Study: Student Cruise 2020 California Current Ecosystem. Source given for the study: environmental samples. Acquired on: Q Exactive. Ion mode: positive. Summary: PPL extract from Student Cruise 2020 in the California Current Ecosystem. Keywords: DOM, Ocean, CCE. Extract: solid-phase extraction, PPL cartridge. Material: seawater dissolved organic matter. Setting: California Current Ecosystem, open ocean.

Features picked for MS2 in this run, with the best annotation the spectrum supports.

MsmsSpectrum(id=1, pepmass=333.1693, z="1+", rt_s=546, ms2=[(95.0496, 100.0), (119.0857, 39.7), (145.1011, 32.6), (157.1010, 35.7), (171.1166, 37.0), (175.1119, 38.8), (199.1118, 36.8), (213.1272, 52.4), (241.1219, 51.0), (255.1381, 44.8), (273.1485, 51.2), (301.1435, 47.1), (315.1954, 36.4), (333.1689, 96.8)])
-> The ion is C19H25O5+.
Fragment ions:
333.1689 precursor
301.1435 C18H21O4+ loss of CH4O
273.1485 C17H21O3+ loss of C2H4O2
255.1381 C17H19O2+ loss of C2H6O3
213.1272 C15H17O+
199.1118 C14H15O+
175.1119 C12H15O+
171.1166 C13H15+
157.1010 C12H13+
145.1011 C11H13+
119.0857 C9H11+
95.0496 C6H7O+

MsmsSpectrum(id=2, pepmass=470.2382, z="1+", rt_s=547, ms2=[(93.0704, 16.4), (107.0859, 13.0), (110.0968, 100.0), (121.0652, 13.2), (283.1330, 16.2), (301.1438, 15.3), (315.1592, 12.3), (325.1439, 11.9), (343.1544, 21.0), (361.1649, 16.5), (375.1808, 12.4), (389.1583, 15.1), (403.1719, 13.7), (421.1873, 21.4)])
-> The ion is C23H36NO9+.
Fragment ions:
421.1873 C22H29O8+ loss of CH7NO
375.1808 C21H27O6+ loss of C2H9NO3
361.1649 C20H25O6+
343.1544 C20H23O5+
325.1439 C20H21O4+
121.0652 C8H9O+
107.0859 C8H11+
93.0704 C7H9+

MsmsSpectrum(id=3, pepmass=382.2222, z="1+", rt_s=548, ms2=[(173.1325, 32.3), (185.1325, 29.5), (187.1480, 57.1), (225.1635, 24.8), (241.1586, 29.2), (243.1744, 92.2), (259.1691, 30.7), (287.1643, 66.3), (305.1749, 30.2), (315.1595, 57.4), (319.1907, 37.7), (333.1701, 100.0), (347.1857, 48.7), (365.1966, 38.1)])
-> C20H32NO6+; most likely C20H28O6 as [M+NH4]+. No structure assigned.
Fragment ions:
365.1966 C20H29O6+ loss of NH3
347.1857 C20H27O5+ loss of H2O + NH3
333.1701 C19H25O5+ loss of CH7NO
319.1907 C19H27O4+ loss of CH5NO2
315.1595 C19H23O4+ loss of CH9NO2
305.1749 C18H25O4+ loss of C2H7NO2
287.1643 C18H23O3+ loss of C2H9NO3
259.1691 C17H23O2+
243.1744 C17H23O+
241.1586 C17H21O+
225.1635 C17H21+
187.1480 C14H19+
185.1325 C14H17+
173.1325 C13H17+

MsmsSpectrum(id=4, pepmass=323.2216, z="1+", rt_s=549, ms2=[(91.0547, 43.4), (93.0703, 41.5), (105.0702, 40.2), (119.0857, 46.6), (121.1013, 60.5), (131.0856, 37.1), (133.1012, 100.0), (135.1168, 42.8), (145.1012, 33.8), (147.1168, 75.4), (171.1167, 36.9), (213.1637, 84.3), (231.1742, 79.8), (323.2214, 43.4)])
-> The ion is C19H31O4+.
Fragment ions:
323.2214 precursor
231.1742 C16H23O+ loss of C3H8O3
213.1637 C16H21+
171.1167 C13H15+
147.1168 C11H15+
145.1012 C11H13+
135.1168 C10H15+
133.1012 C10H13+
131.0856 C10H11+
121.1013 C9H13+
119.0857 C9H11+
105.0702 C8H9+
93.0703 C7H9+
91.0547 C7H7+

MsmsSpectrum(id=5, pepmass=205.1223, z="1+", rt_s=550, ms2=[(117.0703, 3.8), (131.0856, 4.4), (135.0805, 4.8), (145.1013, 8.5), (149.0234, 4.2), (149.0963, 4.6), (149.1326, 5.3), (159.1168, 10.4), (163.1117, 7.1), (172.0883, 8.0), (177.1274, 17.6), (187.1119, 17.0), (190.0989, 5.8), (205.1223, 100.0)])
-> The ion is C13H17O2+.
Fragment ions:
205.1223 precursor
190.0989 C12H14O2+•
187.1119 C13H15O+ loss of H2O
177.1274 C12H17O+ loss of CO
172.0883 C12H12O+•
163.1117 C11H15O+ loss of C2H2O
159.1168 C12H15+ loss of CH2O2
149.1326 C11H17+ loss of C2O2
149.0963 C10H13O+ loss of C3H4O
145.1013 C11H13+ loss of C2H4O2
135.0805 C9H11O+ loss of C4H6O
131.0856 C10H11+ loss of C3H6O2
117.0703 C9H9+ loss of C4H8O2

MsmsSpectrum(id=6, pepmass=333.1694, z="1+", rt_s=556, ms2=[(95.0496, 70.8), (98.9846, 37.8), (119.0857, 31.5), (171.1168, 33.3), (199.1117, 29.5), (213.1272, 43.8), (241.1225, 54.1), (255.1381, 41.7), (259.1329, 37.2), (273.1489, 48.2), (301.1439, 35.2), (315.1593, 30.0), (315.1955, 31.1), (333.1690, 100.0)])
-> The ion is C19H25O5+.
Fragment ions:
333.1690 precursor
315.1593 C19H23O4+ loss of H2O
301.1439 C18H21O4+ loss of CH4O
273.1489 C17H21O3+ loss of C2H4O2
259.1329 C16H19O3+ loss of C3H6O2
255.1381 C17H19O2+ loss of C2H6O3
241.1225 C16H17O2+ loss of C3H8O3
213.1272 C15H17O+
199.1117 C14H15O+
171.1168 C13H15+
119.0857 C9H11+
95.0496 C6H7O+

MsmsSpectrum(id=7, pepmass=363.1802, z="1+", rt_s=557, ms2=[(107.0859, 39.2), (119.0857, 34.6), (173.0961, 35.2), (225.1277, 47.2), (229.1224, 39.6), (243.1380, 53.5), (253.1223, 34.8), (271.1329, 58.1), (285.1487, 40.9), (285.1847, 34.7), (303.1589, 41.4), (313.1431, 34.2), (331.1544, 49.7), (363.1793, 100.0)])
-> The ion is C20H27O6+.
Fragment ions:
363.1793 precursor
331.1544 C19H23O5+ loss of CH4O
285.1487 C18H21O3+ loss of C2H6O3
271.1329 C17H19O3+ loss of C3H8O3
253.1223 C17H17O2+
243.1380 C16H19O2+
229.1224 C15H17O2+
225.1277 C16H17O+
173.0961 C12H13O+
119.0857 C9H11+
107.0859 C8H11+

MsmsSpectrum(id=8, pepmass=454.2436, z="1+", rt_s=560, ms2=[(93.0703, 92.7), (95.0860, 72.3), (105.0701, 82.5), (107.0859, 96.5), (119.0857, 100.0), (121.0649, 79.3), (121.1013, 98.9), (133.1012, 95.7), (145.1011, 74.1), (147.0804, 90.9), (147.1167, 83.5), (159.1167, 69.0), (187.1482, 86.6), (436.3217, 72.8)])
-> C23H36NO8+; most likely C23H32O8 as [M+NH4]+. No structure assigned.
Fragment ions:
187.1482 C14H19+
159.1167 C12H15+
147.1167 C11H15+
147.0804 C10H11O+
145.1011 C11H13+
133.1012 C10H13+
121.1013 C9H13+
121.0649 C8H9O+
119.0857 C9H11+
107.0859 C8H11+
105.0701 C8H9+
95.0860 C7H11+
93.0703 C7H9+

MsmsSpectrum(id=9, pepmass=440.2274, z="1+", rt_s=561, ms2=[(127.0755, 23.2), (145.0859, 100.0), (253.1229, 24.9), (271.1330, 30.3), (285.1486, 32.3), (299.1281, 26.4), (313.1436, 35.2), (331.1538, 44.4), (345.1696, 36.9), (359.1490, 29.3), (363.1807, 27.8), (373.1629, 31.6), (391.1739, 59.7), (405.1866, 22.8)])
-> C22H34NO8+; most likely C22H30O8 as [M+NH4]+. No structure assigned.
Fragment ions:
363.1807 C20H27O6+ loss of C2H7NO2
359.1490 C20H23O6+ loss of C2H11NO2
345.1696 C20H25O5+ loss of C2H9NO3
313.1436 C19H21O4+
145.0859 C7H13O3+
127.0755 C7H11O2+

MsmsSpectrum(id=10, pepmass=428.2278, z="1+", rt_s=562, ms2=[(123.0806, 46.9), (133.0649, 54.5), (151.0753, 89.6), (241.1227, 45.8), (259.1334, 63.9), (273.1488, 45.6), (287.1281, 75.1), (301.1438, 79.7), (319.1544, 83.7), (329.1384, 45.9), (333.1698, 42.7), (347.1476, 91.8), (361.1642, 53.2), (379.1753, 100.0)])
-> C21H34NO8+; most likely C21H30O8 as [M+NH4]+. No structure assigned.
Fragment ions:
379.1753 C20H27O7+ loss of CH7NO
333.1698 C19H25O5+ loss of C2H9NO3
329.1384 C19H21O5+ loss of C2H13NO3
319.1544 C18H23O5+
301.1438 C18H21O4+
151.0753 C9H11O2+
133.0649 C9H9O+
123.0806 C8H11O+

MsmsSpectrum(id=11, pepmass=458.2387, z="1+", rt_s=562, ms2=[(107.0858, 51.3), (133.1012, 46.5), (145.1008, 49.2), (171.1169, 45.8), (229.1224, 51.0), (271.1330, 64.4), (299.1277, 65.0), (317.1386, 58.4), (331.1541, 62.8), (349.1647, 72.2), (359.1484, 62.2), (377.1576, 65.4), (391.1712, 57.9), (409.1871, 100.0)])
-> C22H36NO9+; most likely C22H32O9 as [M+NH4]+. No structure assigned.
Fragment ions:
409.1871 C21H29O8+ loss of CH7NO
349.1647 C19H25O6+
331.1541 C19H23O5+
229.1224 C15H17O2+
171.1169 C13H15+
145.1008 C11H13+
133.1012 C10H13+
107.0858 C8H11+

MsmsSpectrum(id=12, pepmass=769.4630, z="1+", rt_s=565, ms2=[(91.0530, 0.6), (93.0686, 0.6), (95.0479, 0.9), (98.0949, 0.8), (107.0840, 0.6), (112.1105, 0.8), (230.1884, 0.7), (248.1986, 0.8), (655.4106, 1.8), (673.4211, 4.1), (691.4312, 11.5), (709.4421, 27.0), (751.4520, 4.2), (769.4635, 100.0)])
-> No annotation.

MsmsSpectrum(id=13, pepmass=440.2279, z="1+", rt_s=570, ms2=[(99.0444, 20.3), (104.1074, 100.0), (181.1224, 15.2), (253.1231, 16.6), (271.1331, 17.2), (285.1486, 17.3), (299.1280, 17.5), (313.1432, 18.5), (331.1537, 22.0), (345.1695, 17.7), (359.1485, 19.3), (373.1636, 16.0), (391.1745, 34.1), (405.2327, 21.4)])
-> The ion is C22H34NO8+.
Fragment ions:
181.1224 C11H17O2+
99.0444 C5H7O2+

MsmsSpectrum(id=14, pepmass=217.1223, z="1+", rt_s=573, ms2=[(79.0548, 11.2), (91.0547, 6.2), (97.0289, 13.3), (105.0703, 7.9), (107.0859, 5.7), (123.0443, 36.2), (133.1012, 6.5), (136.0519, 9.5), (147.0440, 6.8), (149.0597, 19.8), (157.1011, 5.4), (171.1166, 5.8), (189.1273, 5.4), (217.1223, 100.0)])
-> The ion is C14H17O2+.
Fragment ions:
217.1223 precursor
189.1273 C13H17O+ loss of CO
171.1166 C13H15+ loss of CH2O2
157.1011 C12H13+ loss of C2H4O2
149.0597 C9H9O2+ loss of C5H8
147.0440 C9H7O2+ loss of C5H10
136.0519 C8H8O2+•
133.1012 C10H13+ loss of C4H4O2
123.0443 C7H7O2+ loss of C7H10
107.0859 C8H11+
105.0703 C8H9+
97.0289 C5H5O2+
91.0547 C7H7+
79.0548 C6H7+

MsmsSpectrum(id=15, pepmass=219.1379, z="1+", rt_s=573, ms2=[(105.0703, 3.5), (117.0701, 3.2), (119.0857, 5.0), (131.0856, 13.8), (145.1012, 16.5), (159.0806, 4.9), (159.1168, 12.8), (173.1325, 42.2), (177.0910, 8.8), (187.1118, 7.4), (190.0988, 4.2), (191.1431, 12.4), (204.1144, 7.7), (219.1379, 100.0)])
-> The ion is C14H19O2+.
Fragment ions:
219.1379 precursor
204.1144 C13H16O2+•
191.1431 C13H19O+ loss of CO
187.1118 C13H15O+ loss of CH4O
177.0910 C11H13O2+ loss of C3H6
173.1325 C13H17+ loss of CH2O2
159.1168 C12H15+ loss of C2H4O2
159.0806 C11H11O+ loss of C3H8O
145.1012 C11H13+ loss of C3H6O2
131.0856 C10H11+ loss of C4H8O2
119.0857 C9H11+
117.0701 C9H9+
105.0703 C8H9+

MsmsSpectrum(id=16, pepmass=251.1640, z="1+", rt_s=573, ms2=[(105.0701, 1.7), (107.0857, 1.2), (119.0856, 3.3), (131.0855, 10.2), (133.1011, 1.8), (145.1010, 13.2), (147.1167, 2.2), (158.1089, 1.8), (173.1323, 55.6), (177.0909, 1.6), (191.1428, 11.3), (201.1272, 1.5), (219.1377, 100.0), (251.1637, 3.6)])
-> C15H23O3+; most likely C15H22O3 as [M+H]+. No structure assigned.
Ranked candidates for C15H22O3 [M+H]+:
C=C1C2CCC(C)(C)C1CCC(=O)C2C(=O)OC 6%
3-(2-adamantyl)-2-(methoxymethyl)prop-2-enoic acid, COCC(=CC1C2CC3CC(C2)CC1C3)C(=O)O 4%
none of these 90%
Fragment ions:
251.1637 precursor
219.1377 C14H19O2+ loss of CH4O
191.1428 C13H19O+ loss of C2H4O2
173.1323 C13H17+ loss of C2H6O3
145.1010 C11H13+
131.0855 C10H11+

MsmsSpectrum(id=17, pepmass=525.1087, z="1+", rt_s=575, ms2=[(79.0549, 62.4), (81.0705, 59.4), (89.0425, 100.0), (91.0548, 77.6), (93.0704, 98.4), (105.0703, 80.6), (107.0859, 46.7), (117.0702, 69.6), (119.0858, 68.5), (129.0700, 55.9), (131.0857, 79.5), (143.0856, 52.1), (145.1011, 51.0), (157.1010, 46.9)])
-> Level 4: C22H18FN8O5S+.
Fragment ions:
157.1010 C12H13+
145.1011 C11H13+
143.0856 C11H11+
131.0857 C10H11+
129.0700 C10H9+
119.0858 C9H11+
117.0702 C9H9+
107.0859 C8H11+
105.0703 C8H9+
89.0425 C4H9S+
81.0705 C6H9+

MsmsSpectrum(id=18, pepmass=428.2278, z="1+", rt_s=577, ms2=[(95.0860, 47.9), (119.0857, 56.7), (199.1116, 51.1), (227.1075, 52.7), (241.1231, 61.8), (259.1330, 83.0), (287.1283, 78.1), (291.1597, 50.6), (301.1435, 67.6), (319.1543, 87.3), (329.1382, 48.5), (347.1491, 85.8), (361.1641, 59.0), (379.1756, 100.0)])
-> C21H34NO8+; most likely C21H30O8 as [M+NH4]+. No structure assigned.
Fragment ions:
379.1756 C20H27O7+ loss of CH7NO
347.1491 C19H23O6+ loss of C2H11NO2
319.1543 C18H23O5+
301.1435 C18H21O4+
291.1597 C17H23O4+
227.1075 C15H15O2+
199.1116 C14H15O+
119.0857 C9H11+
95.0860 C7H11+

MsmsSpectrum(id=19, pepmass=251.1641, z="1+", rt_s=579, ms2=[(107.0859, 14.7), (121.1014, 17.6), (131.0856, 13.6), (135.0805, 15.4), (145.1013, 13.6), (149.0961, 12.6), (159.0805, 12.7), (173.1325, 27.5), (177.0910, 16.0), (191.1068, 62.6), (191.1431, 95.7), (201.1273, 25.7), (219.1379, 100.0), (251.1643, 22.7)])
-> C15H23O3+; most likely C15H22O3 as [M+H]+. No structure assigned.
Fragment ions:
251.1643 precursor
219.1379 C14H19O2+ loss of CH4O
201.1273 C14H17O+ loss of CH6O2
191.1431 C13H19O+ loss of C2H4O2
191.1068 C12H15O2+ loss of C3H8O
177.0910 C11H13O2+ loss of C4H10O
173.1325 C13H17+ loss of C2H6O3
149.0961 C10H13O+
145.1013 C11H13+
135.0805 C9H11O+
131.0856 C10H11+
121.1014 C9H13+
107.0859 C8H11+

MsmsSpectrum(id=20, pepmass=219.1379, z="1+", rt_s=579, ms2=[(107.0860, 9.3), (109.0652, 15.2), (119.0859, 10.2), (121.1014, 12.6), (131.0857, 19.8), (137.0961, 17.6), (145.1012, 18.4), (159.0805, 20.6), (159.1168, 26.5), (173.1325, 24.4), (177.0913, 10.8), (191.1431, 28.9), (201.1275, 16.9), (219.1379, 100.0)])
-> The ion is C14H19O2+. Possibly an in-source product of 19.
Fragment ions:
219.1379 precursor
201.1275 C14H17O+ loss of H2O
191.1431 C13H19O+ loss of CO
177.0913 C11H13O2+ loss of C3H6
173.1325 C13H17+ loss of CH2O2
159.1168 C12H15+ loss of C2H4O2
159.0805 C11H11O+ loss of C3H8O
145.1012 C11H13+ loss of C3H6O2
137.0961 C9H13O+ loss of C5H6O
131.0857 C10H11+ loss of C4H8O2
121.1014 C9H13+ loss of C5H6O2
119.0859 C9H11+
109.0652 C7H9O+
107.0860 C8H11+

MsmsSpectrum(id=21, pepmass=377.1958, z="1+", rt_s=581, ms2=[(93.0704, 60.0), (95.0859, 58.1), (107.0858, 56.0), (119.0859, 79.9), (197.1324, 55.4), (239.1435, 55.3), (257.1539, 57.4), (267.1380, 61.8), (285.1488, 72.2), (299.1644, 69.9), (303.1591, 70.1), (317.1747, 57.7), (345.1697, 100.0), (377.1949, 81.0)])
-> C21H29O6+; most likely C21H28O6 as [M+H]+. No structure assigned. Likely class: Prenol lipids.
Fragment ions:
377.1949 precursor
345.1697 C20H25O5+ loss of CH4O
317.1747 C19H25O4+ loss of C2H4O2
303.1591 C18H23O4+ loss of C3H6O2
299.1644 C19H23O3+ loss of C2H6O3
285.1488 C18H21O3+ loss of C3H8O3
267.1380 C18H19O2+
257.1539 C17H21O2+
239.1435 C17H19O+
197.1324 C15H17+
119.0859 C9H11+
107.0858 C8H11+
95.0859 C7H11+
93.0704 C7H9+

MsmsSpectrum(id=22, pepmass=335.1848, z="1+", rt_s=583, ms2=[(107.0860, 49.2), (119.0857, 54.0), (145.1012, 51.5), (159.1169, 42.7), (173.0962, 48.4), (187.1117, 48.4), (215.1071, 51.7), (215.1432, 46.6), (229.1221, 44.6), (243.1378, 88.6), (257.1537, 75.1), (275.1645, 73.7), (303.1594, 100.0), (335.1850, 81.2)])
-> The ion is C19H27O5+.
Fragment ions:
335.1850 precursor
303.1594 C18H23O4+ loss of CH4O
275.1645 C17H23O3+ loss of C2H4O2
257.1537 C17H21O2+ loss of C2H6O3
243.1378 C16H19O2+ loss of C3H8O3
229.1221 C15H17O2+
215.1432 C15H19O+
215.1071 C14H15O2+
187.1117 C13H15O+
173.0962 C12H13O+
159.1169 C12H15+
145.1012 C11H13+
119.0857 C9H11+
107.0860 C8H11+

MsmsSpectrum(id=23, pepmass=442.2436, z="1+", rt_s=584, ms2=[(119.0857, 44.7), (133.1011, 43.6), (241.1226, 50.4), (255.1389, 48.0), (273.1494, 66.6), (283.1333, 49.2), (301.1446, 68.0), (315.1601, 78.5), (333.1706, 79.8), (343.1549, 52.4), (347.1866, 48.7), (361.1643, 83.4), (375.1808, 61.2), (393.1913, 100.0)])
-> C22H36NO8+; most likely C22H32O8 as [M+NH4]+. No structure assigned.
Fragment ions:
393.1913 C21H29O7+ loss of CH7NO
375.1808 C21H27O6+ loss of CH9NO2
347.1866 C20H27O5+ loss of C2H9NO3
343.1549 C20H23O5+ loss of C2H13NO3
333.1706 C19H25O5+
315.1601 C19H23O4+
241.1226 C16H17O2+
133.1011 C10H13+
119.0857 C9H11+

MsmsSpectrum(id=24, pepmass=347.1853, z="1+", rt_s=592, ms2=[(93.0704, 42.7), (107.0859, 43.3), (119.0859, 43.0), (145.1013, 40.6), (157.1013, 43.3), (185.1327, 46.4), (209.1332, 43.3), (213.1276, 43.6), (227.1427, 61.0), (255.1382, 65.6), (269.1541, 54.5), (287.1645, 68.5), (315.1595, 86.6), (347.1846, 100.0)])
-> The ion is C20H27O5+.
Fragment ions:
347.1846 precursor
315.1595 C19H23O4+ loss of CH4O
287.1645 C18H23O3+ loss of C2H4O2
269.1541 C18H21O2+ loss of C2H6O3
255.1382 C17H19O2+ loss of C3H8O3
227.1427 C16H19O+
213.1276 C15H17O+
209.1332 C16H17+
185.1327 C14H17+
157.1013 C12H13+
145.1013 C11H13+
119.0859 C9H11+
107.0859 C8H11+
93.0704 C7H9+

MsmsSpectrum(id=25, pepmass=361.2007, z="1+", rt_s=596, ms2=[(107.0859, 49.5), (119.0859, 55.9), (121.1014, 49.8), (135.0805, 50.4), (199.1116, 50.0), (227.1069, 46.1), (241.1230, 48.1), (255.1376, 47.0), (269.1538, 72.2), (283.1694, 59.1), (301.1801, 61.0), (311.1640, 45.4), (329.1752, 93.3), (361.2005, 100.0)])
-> The ion is C21H29O5+.
Fragment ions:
361.2005 precursor
329.1752 C20H25O4+ loss of CH4O
301.1801 C19H25O3+ loss of C2H4O2
283.1694 C19H23O2+ loss of C2H6O3
269.1538 C18H21O2+ loss of C3H8O3
241.1230 C16H17O2+
227.1069 C15H15O2+
199.1116 C14H15O+
135.0805 C9H11O+
121.1014 C9H13+
119.0859 C9H11+
107.0859 C8H11+

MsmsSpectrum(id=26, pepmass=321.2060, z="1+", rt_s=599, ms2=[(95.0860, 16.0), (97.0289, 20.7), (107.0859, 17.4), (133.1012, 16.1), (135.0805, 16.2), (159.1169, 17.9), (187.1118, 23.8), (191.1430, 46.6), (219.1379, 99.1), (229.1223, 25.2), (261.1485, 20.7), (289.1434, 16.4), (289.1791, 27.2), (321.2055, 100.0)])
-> The ion is C19H29O4+.
Fragment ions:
321.2055 precursor
261.1485 C16H21O3+ loss of C3H8O
219.1379 C14H19O2+
191.1430 C13H19O+
187.1118 C13H15O+
159.1169 C12H15+
135.0805 C9H11O+
133.1012 C10H13+
107.0859 C8H11+
97.0289 C5H5O2+
95.0860 C7H11+

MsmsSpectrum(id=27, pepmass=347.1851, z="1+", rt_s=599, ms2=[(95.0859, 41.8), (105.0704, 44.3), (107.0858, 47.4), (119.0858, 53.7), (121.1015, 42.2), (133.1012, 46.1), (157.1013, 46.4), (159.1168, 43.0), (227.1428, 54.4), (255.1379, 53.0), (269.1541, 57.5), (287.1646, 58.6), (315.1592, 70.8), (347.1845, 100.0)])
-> The ion is C20H27O5+.
Fragment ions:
347.1845 precursor
315.1592 C19H23O4+ loss of CH4O
287.1646 C18H23O3+ loss of C2H4O2
269.1541 C18H21O2+ loss of C2H6O3
255.1379 C17H19O2+ loss of C3H8O3
227.1428 C16H19O+
159.1168 C12H15+
157.1013 C12H13+
133.1012 C10H13+
121.1015 C9H13+
119.0858 C9H11+
107.0858 C8H11+
105.0704 C8H9+
95.0859 C7H11+

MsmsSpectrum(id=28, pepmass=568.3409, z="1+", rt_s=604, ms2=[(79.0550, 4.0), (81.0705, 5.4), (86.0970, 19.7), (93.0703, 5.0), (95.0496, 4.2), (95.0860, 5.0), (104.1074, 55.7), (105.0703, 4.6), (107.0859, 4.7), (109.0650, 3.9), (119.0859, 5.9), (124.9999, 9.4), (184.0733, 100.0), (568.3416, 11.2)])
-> Level 3: LPC 22:6 | C30H50NO7P | [M+H]+. The chain is known only by its carbons and double bonds.
Fragment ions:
568.3416 precursor
184.0733 C5H15NO4P+
124.9999 C2H6O4P+
119.0859 C9H11+
107.0859 C8H11+
105.0703 C8H9+
104.1074 C5H14NO+
95.0860 C7H11+
95.0496 C6H7O+
93.0703 C7H9+
86.0970 C5H12N+
81.0705 C6H9+

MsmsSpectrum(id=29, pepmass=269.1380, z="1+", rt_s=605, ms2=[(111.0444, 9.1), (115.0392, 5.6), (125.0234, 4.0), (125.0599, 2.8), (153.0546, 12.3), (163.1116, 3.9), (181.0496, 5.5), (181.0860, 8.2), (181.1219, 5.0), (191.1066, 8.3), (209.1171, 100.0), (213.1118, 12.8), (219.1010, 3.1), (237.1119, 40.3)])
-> C14H21O5+; most likely C14H20O5 as [M+H]+. No structure assigned.
Ranked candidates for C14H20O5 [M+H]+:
methyl 5-(4,4-dimethyl-2,6-dioxocyclohexyl)-5-oxopentanoate, COC(=O)CCCC(=O)C1C(=O)CC(C)(C)CC1=O 18%
COC(=O)CC1CCOC(=O)C12CC(C)(C)CC2=O 12%
COC(=O)CCC(O)=C1C(=O)CC(C)(C)C(C)C1=O (in silico) 4%
none of these 66%
Fragment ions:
237.1119 C13H17O4+ loss of CH4O
213.1118 C11H17O4+ loss of C3H4O
209.1171 C12H17O3+ loss of C2H4O2
191.1066 C12H15O2+ loss of C2H6O3
181.1219 C11H17O2+ loss of C3H4O3
181.0860 C10H13O3+ loss of C4H8O2
181.0496 C9H9O4+ loss of C5H12O
153.0546 C8H9O3+
125.0234 C6H5O3+
115.0392 C5H7O3+
111.0444 C6H7O2+

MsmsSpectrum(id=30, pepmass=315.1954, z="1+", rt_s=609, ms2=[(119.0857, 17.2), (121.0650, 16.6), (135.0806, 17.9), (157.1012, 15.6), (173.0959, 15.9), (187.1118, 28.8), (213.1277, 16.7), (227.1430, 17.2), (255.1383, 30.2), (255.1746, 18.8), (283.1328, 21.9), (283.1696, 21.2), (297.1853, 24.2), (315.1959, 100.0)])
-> The ion is C20H27O3+.
Fragment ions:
315.1959 precursor
297.1853 C20H25O2+ loss of H2O
283.1696 C19H23O2+ loss of CH4O
255.1746 C18H23O+ loss of C2H4O2
255.1383 C17H19O2+ loss of C3H8O
227.1430 C16H19O+ loss of C4H8O2
213.1277 C15H17O+
187.1118 C13H15O+
173.0959 C12H13O+
157.1012 C12H13+
135.0806 C9H11O+
121.0650 C8H9O+
119.0857 C9H11+

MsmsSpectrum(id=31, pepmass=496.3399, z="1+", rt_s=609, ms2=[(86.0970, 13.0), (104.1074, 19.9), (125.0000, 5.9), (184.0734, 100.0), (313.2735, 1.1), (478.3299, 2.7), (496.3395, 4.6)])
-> Level 3: LPC 16:0 | C24H50NO7P | [M+H]+.
Fragment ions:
496.3395 precursor
184.0734 C5H15NO4P+
125.0000 C2H6O4P+
104.1074 C5H14NO+
86.0970 C5H12N+

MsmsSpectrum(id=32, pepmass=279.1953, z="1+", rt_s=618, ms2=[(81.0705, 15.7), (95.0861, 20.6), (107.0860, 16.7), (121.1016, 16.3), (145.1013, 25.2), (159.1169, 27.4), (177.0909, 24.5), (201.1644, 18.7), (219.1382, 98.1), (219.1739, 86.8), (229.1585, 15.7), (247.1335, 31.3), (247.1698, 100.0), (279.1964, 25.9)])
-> The ion is C17H27O3+.
Fragment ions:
279.1964 precursor
247.1698 C16H23O2+ loss of CH4O
229.1585 C16H21O+ loss of CH6O2
219.1382 C14H19O2+ loss of C3H8O
201.1644 C15H21+ loss of C2H6O3
177.0909 C11H13O2+
159.1169 C12H15+
145.1013 C11H13+
121.1016 C9H13+
107.0860 C8H11+
95.0861 C7H11+
81.0705 C6H9+

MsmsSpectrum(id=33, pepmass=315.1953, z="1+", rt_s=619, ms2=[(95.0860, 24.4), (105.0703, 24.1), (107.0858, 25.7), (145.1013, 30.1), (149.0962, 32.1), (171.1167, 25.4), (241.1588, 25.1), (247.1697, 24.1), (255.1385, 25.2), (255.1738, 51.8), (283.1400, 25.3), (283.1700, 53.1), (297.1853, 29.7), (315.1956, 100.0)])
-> The ion is C20H27O3+.
Fragment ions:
315.1956 precursor
297.1853 C20H25O2+ loss of H2O
283.1700 C19H23O2+ loss of CH4O
255.1385 C17H19O2+ loss of C3H8O
247.1697 C16H23O2+ loss of C4H4O
241.1588 C17H21O+ loss of C3H6O2
171.1167 C13H15+
149.0962 C10H13O+
145.1013 C11H13+
107.0858 C8H11+
105.0703 C8H9+
95.0860 C7H11+
